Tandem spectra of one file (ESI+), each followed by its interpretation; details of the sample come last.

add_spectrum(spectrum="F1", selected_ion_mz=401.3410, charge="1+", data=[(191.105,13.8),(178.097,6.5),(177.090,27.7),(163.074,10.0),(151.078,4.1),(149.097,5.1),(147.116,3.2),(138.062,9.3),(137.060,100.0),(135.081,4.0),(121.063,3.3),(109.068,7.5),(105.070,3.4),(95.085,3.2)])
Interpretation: The ion is C27H45O2+. (p = 0.99). tR 7.1 min.
Ranked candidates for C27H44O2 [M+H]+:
CC(=CCCC1(C)CCc2cc(O)cc(C)c2O1)CCCC(C)CCCC(C)C: 30%
other: 70%
Peak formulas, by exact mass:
191.105 C12H15O2+
163.074 C10H11O2+
137.060 C8H9O2+
135.081 C9H11O+

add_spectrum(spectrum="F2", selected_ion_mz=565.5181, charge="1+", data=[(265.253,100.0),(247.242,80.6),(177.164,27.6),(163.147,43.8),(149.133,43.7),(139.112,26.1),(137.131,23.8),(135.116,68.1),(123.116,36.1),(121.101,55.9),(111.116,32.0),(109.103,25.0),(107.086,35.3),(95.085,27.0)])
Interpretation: The ion is C36H69O4+. Likely class: Fatty Acyls. (p = 1.00). tR 8.8 min.
Peak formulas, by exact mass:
265.253 C18H33O+
247.242 C18H31+
177.164 C13H21+
163.147 C12H19+
149.133 C11H17+
139.112 C9H15O+
137.131 C10H17+
135.116 C10H15+
123.116 C9H15+
121.101 C9H13+
111.116 C8H15+
107.086 C8H11+
95.085 C7H11+

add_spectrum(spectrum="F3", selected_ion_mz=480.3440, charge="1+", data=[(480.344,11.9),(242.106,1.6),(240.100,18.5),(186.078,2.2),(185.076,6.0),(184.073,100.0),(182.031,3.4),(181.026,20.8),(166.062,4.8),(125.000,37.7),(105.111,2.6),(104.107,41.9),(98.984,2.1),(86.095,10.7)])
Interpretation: The ion is C24H51NO6P+. Likely class: Glycerophospholipids. (p = 1.00). tR 6.9 min.
Peak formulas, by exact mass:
480.344 C24H51NO6P+ (precursor)
240.100 C8H19NO5P+
184.073 C5H15NO4P+
181.026 C5H10O5P+
166.062 C5H13NO3P+
125.000 C2H6O4P+
104.107 C5H14NO+
86.095 C5H12N+

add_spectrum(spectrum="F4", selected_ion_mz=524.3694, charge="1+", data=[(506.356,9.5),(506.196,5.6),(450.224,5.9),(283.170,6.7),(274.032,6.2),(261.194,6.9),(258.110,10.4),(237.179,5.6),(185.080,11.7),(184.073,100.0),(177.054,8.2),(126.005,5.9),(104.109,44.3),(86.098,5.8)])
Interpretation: The ion is C26H55NO7P+. (p = 1.00). tR 7.9 min.
Peak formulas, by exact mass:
283.170 C19H23O2+
258.110 C8H21NO6P+
185.080 C9H13O4+
184.073 C5H15NO4P+
177.054 C10H9O3+

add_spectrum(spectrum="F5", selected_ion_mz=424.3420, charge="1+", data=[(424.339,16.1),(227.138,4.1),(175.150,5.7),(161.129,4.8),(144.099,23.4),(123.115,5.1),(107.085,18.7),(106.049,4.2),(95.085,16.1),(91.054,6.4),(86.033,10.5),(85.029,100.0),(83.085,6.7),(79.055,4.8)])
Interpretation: Ion C25H46NO4+, likely [M]+ of C25H46NO4; structure open. (p = 0.90). tR 8.0 min.
Peak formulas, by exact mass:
424.339 C25H46NO4+ (precursor)
107.085 C8H11+
106.049 C3H8NO3+
95.085 C7H11+
91.054 C7H7+
85.029 C4H5O2+
83.085 C6H11+
79.055 C6H7+

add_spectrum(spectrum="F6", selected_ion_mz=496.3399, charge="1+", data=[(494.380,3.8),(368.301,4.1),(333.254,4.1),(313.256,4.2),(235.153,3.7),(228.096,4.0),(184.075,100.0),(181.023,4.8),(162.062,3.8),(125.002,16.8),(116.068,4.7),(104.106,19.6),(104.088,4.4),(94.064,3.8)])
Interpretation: The ion is C24H51NO7P+. Likely class: Glycerophospholipids. (p = 0.99). tR 7.2 min.
Peak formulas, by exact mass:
333.254 C18H38O3P+
184.075 C12H10NO+
104.106 C5H14NO+

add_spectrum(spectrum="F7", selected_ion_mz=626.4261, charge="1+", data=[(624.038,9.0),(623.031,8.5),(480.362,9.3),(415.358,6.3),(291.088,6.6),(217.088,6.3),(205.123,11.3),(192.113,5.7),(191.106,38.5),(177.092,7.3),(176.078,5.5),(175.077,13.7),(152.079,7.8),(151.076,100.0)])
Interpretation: Ion C34H60NO9+, likely [M+NH4]+ of C34H56O9; structure open. (p = 0.90). tR 7.3 min.
Peak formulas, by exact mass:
415.358 C28H47O2+
205.123 C13H17O2+
191.106 C12H15O2+
151.076 C9H11O2+

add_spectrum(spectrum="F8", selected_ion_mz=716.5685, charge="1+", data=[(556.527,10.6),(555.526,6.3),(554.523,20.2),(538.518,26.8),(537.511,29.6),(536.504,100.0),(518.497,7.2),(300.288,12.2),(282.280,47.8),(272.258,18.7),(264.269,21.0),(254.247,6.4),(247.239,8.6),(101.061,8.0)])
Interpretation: Ion C40H78NO9+, likely [M+H]+ of C40H77NO9; structure open. (p = 0.94). tR 10.1 min.
Peak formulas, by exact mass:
556.527 C34H70NO4+
538.518 C34H68NO3+
536.504 C34H66NO3+
300.288 C18H38NO2+
282.280 C18H36NO+
272.258 C16H34NO2+
264.269 C18H34N+
254.247 C16H32NO+

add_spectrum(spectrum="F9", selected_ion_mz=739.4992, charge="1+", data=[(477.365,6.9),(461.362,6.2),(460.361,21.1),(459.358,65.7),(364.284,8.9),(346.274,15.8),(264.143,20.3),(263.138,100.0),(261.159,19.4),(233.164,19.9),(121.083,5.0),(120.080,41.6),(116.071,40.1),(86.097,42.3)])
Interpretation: Ion C42H67N4O7+, likely [M+H]+ of C42H66N4O7; structure open. Likely class: Carboxylic acids and derivatives. (p = 0.98). tR 8.0 min.
Peak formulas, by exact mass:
477.365 C23H49N4O6+
459.358 C28H47N2O3+
364.284 C22H38NO3+
346.274 C22H36NO2+
263.138 C14H19N2O3+
261.159 C15H21N2O2+
233.164 C14H21N2O+
120.080 C8H10N+
116.071 C5H10NO2+
86.097 C5H12N+

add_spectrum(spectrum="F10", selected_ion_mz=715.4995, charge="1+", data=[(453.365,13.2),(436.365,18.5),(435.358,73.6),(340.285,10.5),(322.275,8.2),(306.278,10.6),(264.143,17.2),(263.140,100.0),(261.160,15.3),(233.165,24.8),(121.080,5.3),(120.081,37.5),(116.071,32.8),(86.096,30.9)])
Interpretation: Ion C40H67N4O7+, likely [M+H]+ of C40H66N4O7; structure open. (p = 0.97). tR 8.3 min.
Peak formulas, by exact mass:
453.365 C21H49N4O6+
436.365 C26H48N2O3+•
435.358 C26H47N2O3+
340.285 C20H38NO3+
322.275 C20H36NO2+
306.278 C20H36NO+
263.140 C14H19N2O3+
261.160 C15H21N2O2+
233.165 C14H21N2O+
120.081 C8H10N+
116.071 C5H10NO2+
86.096 C5H12N+

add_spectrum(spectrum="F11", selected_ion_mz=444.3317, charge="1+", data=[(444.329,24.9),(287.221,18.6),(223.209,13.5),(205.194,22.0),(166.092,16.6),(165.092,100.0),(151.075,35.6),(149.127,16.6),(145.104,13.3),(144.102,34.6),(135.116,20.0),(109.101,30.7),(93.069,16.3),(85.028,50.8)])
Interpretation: Fragments are those of a acylcarnitine. Mass fits CAR 17:1;O2, C24H45NO6, as [M+H]+. Only the carbons, unsaturation and extra oxygens of the chain are known. tR 6.7 min.
Peak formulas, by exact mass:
444.329 C24H46NO6+ (precursor)
287.221 C16H31O4+
205.194 C15H25+
151.075 C9H11O2+
144.102 C7H14NO2+
135.116 C10H15+
109.101 C8H13+
85.028 C4H5O2+

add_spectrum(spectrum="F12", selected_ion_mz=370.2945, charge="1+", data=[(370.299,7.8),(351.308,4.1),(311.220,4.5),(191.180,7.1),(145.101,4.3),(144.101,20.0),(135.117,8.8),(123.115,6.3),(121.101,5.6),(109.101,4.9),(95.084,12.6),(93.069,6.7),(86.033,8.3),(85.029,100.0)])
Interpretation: [M+H]+ of CAR 14:1, C21H39NO4 (rule-based lipid annotation). tR 6.8 min.
Peak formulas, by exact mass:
311.220 C18H31O4+ (C3H9N lost)
191.180 C14H23+
145.101 C11H13+
144.101 C7H14NO2+
135.117 C10H15+
121.101 C9H13+
109.101 C8H13+
93.069 C7H9+
85.029 C4H5O2+

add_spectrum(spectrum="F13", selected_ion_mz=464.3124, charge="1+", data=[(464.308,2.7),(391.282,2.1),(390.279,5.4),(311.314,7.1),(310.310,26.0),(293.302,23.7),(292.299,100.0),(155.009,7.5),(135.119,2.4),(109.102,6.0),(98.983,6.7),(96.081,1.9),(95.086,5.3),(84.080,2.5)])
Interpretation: Ion C23H47NO6P+, likely [M+H]+ of C23H46NO6P; structure open. (p = 0.97). tR 6.9 min.
Ranked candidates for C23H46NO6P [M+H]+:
CCCCCC=CCC=CCCCCCCCCNCCOP(=O)(O)OCC(O)CO (in silico): 14%
other: 86%
Peak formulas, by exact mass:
464.308 C23H47NO6P+ (precursor)
310.310 C20H40NO+
292.299 C20H38N+
109.102 C8H13+
98.983 H4O4P+
95.086 C7H11+

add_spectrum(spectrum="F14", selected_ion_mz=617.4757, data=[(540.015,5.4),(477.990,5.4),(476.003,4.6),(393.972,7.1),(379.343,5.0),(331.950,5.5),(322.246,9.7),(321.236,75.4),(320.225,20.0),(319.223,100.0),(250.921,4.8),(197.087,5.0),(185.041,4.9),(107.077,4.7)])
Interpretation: Unassigned. tR 8.9 min.

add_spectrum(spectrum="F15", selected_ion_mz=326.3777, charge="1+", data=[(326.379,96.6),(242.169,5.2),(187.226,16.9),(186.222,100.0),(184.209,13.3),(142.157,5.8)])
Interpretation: The ion is C22H48N+. (p = 1.00). tR 11.7 min.
Peak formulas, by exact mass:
326.379 C22H48N+ (precursor)
186.222 C12H28N+

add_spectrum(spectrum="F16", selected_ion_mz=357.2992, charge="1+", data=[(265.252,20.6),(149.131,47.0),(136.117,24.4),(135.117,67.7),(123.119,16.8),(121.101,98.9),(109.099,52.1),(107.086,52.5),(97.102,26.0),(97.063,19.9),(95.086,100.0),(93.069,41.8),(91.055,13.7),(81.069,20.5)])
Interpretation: Level 3: C21H40O4 | [M+H]+ | MG 18:1 or isomer. tR 8.2 min.
Peak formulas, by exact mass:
265.252 C18H33O+ (C3H8O3 lost)
149.131 C11H17+
135.117 C10H15+
121.101 C9H13+
107.086 C8H11+
97.102 C7H13+
95.086 C7H11+
81.069 C6H9+

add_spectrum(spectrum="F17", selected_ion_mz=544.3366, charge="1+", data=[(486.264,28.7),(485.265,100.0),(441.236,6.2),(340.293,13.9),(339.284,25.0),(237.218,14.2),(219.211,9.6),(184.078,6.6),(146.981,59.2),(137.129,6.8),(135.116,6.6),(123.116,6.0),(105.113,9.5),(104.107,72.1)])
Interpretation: Ion C26H52NNaO7P+, likely [M+Na]+ of C26H52NO7P; structure open. (p = 0.93). tR 6.8 min.
Peak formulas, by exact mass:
485.265 C23H43NaO7P+ (C3H9N lost)
441.236 C21H39NaO6P+
237.218 C14H30NaO+
219.211 C16H27+
146.981 C2H5NaO4P+
135.116 C10H15+
123.116 C9H15+
104.107 C5H14NO+

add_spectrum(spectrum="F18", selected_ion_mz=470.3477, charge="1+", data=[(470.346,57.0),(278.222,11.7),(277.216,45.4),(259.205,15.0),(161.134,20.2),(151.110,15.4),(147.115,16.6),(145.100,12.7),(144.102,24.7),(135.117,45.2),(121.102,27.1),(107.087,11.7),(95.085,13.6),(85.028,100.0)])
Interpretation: Fragments are those of a acylcarnitine. Mass fits CAR 19:2;O2, C26H47NO6, as [M+H]+. tR 7.0 min.
Peak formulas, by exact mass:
470.346 C26H48NO6+ (precursor)
277.216 C18H29O2+
145.100 C11H13+
144.102 C7H14NO2+
135.117 C10H15+
121.102 C9H13+
95.085 C7H11+
85.028 C4H5O2+

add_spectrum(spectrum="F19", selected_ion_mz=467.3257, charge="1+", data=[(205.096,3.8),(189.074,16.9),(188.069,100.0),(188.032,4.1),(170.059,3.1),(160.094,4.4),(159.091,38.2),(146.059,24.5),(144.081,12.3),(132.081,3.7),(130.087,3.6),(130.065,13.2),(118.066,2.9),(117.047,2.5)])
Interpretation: FA 18:2 amide of tryptophan, C29H42N2O3, [M+H]+ (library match). The chain is known only by its carbons and double bonds. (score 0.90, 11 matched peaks). tR 8.0 min.
Peak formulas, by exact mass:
205.096 C11H13N2O2+
188.069 C11H10NO2+
170.059 C11H8NO+
159.091 C10H11N2+
146.059 C9H8NO+
144.081 C10H10N+
132.081 C9H10N+
130.065 C9H8N+

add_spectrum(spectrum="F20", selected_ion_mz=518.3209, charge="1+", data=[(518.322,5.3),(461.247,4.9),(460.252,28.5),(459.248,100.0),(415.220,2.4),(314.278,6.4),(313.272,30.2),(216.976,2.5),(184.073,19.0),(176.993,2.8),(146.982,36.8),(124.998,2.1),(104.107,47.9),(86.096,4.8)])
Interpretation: C24H50NO7P, [M+Na]+: LPC 16:0 or an isomer (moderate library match). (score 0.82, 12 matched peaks). tR 6.7 min.
Peak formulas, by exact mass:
518.322 C24H50NNaO7P+ (precursor)
459.248 C21H41NaO7P+ (C3H9N lost)
415.220 C19H37NaO6P+
313.272 C19H37O3+
176.993 C3H7NaO5P+
146.982 C2H5NaO4P+
104.107 C5H14NO+
86.096 C5H12N+

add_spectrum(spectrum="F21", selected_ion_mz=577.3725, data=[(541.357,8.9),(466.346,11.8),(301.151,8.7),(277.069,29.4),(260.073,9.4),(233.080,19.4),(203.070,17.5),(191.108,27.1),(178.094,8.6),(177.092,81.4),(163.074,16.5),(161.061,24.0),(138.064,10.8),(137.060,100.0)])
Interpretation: Unknown. tR 7.1 min.

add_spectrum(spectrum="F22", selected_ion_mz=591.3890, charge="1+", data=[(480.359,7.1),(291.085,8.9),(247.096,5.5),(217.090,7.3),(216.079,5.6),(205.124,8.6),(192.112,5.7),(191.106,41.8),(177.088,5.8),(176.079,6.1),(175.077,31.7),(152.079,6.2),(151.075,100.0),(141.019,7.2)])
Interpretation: The ion is C34H55O8+. (p = 0.95). tR 7.4 min.
Peak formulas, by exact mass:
291.085 C15H15O6+
247.096 C14H15O4+
191.106 C12H15O2+
151.075 C9H11O2+
141.019 C6H5O4+

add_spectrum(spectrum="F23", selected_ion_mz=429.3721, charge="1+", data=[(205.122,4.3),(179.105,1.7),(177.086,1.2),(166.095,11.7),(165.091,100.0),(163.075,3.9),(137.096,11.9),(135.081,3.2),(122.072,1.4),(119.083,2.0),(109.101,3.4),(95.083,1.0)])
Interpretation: The ion is C29H49O2+. Likely class: Prenol lipids. (p = 0.99). tR 7.5 min.
Peak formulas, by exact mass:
205.122 C13H17O2+
165.091 C10H13O2+
137.096 C9H13O+

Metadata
Species: Mus musculus
Instrument: maXis
Study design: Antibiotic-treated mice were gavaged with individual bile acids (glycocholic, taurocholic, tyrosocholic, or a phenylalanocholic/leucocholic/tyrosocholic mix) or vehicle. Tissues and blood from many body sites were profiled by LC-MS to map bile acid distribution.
Sample: material: feces; method: C18 reverse phase, ESI positive, maXis Impact HD; background: antibiotic treated (ampicillin, vancomycin, neomycin, metronidazole); treatment: gavage of Glycocholic acid; extract: methanol-water (7:3); health: healthy
Data set: Antibiotic Mice All Tissue
